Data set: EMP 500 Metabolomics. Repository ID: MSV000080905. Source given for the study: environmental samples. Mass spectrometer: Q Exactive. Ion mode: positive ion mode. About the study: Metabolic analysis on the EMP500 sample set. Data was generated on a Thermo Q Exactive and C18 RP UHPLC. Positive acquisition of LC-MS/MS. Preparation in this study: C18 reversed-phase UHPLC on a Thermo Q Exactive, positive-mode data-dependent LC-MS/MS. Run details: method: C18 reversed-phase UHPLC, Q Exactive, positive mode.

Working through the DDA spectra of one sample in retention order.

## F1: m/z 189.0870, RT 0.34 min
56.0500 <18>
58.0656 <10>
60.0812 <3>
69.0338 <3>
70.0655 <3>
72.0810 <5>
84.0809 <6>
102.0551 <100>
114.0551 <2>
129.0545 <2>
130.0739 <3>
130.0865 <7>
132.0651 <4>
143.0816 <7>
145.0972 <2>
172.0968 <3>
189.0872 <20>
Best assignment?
The ion is C7H13N2O4+. Possibly formed in the source.
Peak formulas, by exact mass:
- m/z 56.0500 C3H6N+
- m/z 58.0656 C3H8N+
- m/z 72.0810 C4H10N+
- m/z 84.0809 C5H10N+
- m/z 102.0551 C4H8NO2+ (loss of C3H5NO2)
- m/z 130.0865 C6H12NO2+ (loss of CHNO2)
- m/z 143.0816 C6H11N2O2+ (loss of CH2O2)
- m/z 189.0872 C7H13N2O4+ (precursor)

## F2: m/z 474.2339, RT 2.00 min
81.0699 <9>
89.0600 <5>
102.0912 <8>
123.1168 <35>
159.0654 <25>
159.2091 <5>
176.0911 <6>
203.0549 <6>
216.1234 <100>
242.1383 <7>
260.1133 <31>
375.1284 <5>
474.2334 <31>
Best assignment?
Tentative composition C22H36NO10+.
Peak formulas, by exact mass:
- m/z 81.0699 C6H9+
- m/z 89.0600 C4H9O2+
- m/z 102.0912 C5H12NO+
- m/z 123.1168 C9H15+
- m/z 159.0654 C7H11O4+
- m/z 176.0911 C7H14NO4+
- m/z 203.0549 C8H11O6+
- m/z 216.1234 C10H18NO4+
- m/z 242.1383 C12H20NO4+
- m/z 260.1133 C11H18NO6+
- m/z 375.1284 C16H23O10+ (loss of C6H13N)
- m/z 474.2334 C22H36NO10+ (precursor)

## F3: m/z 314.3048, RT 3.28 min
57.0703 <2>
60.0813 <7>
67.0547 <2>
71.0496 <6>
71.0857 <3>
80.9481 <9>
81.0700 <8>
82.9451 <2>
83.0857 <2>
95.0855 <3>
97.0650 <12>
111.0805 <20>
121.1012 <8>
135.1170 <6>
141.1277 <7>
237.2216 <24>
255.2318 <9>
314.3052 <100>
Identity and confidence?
The ion is C19H40NO2+.
Peak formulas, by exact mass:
- m/z 57.0703 C4H9+
- m/z 60.0813 C3H10N+
- m/z 67.0547 C5H7+
- m/z 71.0496 C4H7O+
- m/z 71.0857 C5H11+
- m/z 81.0700 C6H9+
- m/z 83.0857 C6H11+
- m/z 95.0855 C7H11+
- m/z 97.0650 C6H9O+
- m/z 111.0805 C7H11O+
- m/z 121.1012 C9H13+
- m/z 135.1170 C10H15+
- m/z 141.1277 C9H17O+
- m/z 237.2216 C16H29O+ (loss of C3H11NO)
- m/z 255.2318 C16H31O2+ (loss of C3H9N)
- m/z 314.3052 C19H40NO2+ (precursor)

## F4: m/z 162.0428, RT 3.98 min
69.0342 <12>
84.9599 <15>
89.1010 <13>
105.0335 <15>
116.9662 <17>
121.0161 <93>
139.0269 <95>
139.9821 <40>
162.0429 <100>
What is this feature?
No confident match or formula.

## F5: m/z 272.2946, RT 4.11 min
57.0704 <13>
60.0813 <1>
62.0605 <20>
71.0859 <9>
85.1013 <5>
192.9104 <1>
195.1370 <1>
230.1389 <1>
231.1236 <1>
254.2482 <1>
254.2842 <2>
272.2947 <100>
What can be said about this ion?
C17H38NO+; most likely C17H37NO as [M+H]+. No structure assigned.
Peak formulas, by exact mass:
- m/z 57.0704 C4H9+
- m/z 62.0605 C2H8NO+
- m/z 71.0859 C5H11+
- m/z 85.1013 C6H13+
- m/z 254.2842 C17H36N+ (loss of H2O)
- m/z 272.2947 C17H38NO+ (precursor)
Chance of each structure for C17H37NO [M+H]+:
- CCCCCCCCCCCCCC(C)NCCO (in silico) (12%)
- 2-pentadecoxyethanamine, CCCCCCCCCCCCCCCOCCN (10%)
- other (78%)

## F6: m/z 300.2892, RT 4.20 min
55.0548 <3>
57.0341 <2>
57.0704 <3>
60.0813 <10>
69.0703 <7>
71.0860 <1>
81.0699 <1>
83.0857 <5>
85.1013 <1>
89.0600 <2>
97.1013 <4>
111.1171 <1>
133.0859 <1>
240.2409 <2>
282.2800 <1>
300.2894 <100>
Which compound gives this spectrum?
The ion is C18H38NO2+.
Peak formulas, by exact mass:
- m/z 55.0548 C4H7+
- m/z 57.0341 C3H5O+
- m/z 57.0704 C4H9+
- m/z 60.0813 C3H10N+
- m/z 69.0703 C5H9+
- m/z 71.0860 C5H11+
- m/z 81.0699 C6H9+
- m/z 83.0857 C6H11+
- m/z 85.1013 C6H13+
- m/z 97.1013 C7H13+
- m/z 111.1171 C8H15+
- m/z 282.2800 C18H36NO+ (loss of H2O)
- m/z 300.2894 C18H38NO2+ (precursor)

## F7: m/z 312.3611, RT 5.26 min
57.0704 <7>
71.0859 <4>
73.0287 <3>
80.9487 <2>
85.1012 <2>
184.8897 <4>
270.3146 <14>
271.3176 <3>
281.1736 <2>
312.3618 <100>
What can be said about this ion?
The ion is C21H46N+.
Peak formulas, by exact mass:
- m/z 57.0704 C4H9+
- m/z 71.0859 C5H11+
- m/z 85.1012 C6H13+
- m/z 270.3146 C18H40N+ (loss of C3H6)
- m/z 312.3618 C21H46N+ (precursor)

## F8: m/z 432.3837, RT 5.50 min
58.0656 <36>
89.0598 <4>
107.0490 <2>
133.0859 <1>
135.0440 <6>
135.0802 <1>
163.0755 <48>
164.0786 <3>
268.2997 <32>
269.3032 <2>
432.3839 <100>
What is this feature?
Tentative composition C28H50NO2+.
Peak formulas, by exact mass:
- m/z 58.0656 C3H8N+
- m/z 135.0440 C8H7O2+
- m/z 163.0755 C10H11O2+
- m/z 268.2997 C18H38N+
- m/z 432.3839 C28H50NO2+ (precursor)
Chance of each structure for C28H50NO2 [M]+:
- CCCCCCCCCCCCCCCC[N+](C)(C)Cc1ccc(C(=O)OCC)cc1 (in silico) (10%)
- other (90%)
